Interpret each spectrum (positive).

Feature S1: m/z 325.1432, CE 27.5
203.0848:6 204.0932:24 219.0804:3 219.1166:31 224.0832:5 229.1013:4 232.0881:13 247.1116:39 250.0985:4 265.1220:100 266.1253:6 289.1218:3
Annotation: The ion is C20H21O4+. Confidence 1.00.
Annotated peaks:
- 204.0932 = C16H12+•
- 219.1166 = C17H15+
- 229.1013 = C18H13+
- 232.0881 = C17H12O+•
- 247.1116 = C18H15O+
- 265.1220 = C18H17O2+

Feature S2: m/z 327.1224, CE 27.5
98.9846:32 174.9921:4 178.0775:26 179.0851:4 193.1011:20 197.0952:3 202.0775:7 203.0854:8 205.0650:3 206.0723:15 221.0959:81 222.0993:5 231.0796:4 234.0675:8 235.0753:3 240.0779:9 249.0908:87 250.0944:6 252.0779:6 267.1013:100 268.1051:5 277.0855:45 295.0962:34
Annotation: The ion is C19H19O5+. Confidence 1.00.
Annotated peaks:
- 178.0775 = C14H10+•
- 193.1011 = C15H13+
- 203.0854 = C16H11+
- 206.0723 = C15H10O+•
- 221.0959 = C16H13O+
- 249.0908 = C17H13O2+
- 267.1013 = C17H15O3+
- 277.0855 = C18H13O3+
- 295.0962 = C18H15O4+

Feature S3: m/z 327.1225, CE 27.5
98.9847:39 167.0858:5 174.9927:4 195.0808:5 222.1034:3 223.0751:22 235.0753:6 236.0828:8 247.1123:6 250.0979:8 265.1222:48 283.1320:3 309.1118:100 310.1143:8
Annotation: Ion C19H19O5+, likely [M+H]+ of C19H18O5; structure open. Confidence 0.93.
Chance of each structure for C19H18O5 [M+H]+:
- 0.07 Cc1coc2c1c(=O)oc(=O)c1c3c(ccc12)C(C)(C)CCC3O
- 0.06 Cc1cc(=O)cc2c3c1C(O)C1C4CC(C)C(C=C2)(C(=O)O4)C31O
- 0.05 CC1(C)CCCc2c1ccc1c2c(=O)oc(=O)c2c(CO)coc21
- 0.82 other
Annotated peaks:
- 167.0858 = C13H11+
- 195.0808 = C14H11O+
- 223.0751 = C15H11O2+
- 235.0753 = C16H11O2+
- 247.1123 = C18H15O+
- 265.1222 = C18H17O2+
- 309.1118 = C19H17O4+

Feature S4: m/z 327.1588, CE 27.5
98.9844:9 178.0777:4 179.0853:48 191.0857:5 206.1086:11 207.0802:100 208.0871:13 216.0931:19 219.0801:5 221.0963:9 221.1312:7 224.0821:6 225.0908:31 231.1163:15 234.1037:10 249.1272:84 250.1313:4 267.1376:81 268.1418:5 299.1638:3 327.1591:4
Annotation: The ion is C20H23O4+. Confidence 0.99.
Annotated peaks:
- 179.0853 = C14H11+
- 191.0857 = C15H11+
- 206.1086 = C16H14+•
- 207.0802 = C15H11O+
- 216.0931 = C17H12+•
- 221.0963 = C16H13O+
- 225.0908 = C15H13O2+
- 231.1163 = C18H15+
- 249.1272 = C18H17O+
- 267.1376 = C18H19O2+
- 327.1591 = C20H23O4+ (precursor)

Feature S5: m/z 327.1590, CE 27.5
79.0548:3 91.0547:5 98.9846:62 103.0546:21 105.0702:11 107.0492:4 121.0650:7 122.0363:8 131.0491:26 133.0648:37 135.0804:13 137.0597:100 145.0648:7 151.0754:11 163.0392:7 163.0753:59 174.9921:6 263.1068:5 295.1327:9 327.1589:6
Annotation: The ion is C20H23O4+. Confidence 1.00.
Chance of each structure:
- 0.30 Secoisolariciresinol, COc1cc(CC(CO)C(CO)Cc2ccc(O)c(OC)c2)ccc1O as [M+H-2H2O]+
- 0.03 COc1ccc2c(c1)CC(C1COc3ccc(OC)cc3C1)CO2 as [M+H]+
- 0.67 other
Annotated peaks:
- 91.0547 = C7H7+
- 103.0546 = C8H7+
- 105.0702 = C8H9+
- 107.0492 = C7H7O+
- 121.0650 = C8H9O+
- 131.0491 = C9H7O+
- 133.0648 = C9H9O+
- 135.0804 = C9H11O+
- 137.0597 = C8H9O2+
- 145.0648 = C10H9O+
- 151.0754 = C9H11O2+
- 163.0392 = C9H7O3+
- 163.0753 = C10H11O2+
- 263.1068 = C18H15O2+
- 295.1327 = C19H19O3+
- 327.1589 = C20H23O4+ (precursor)
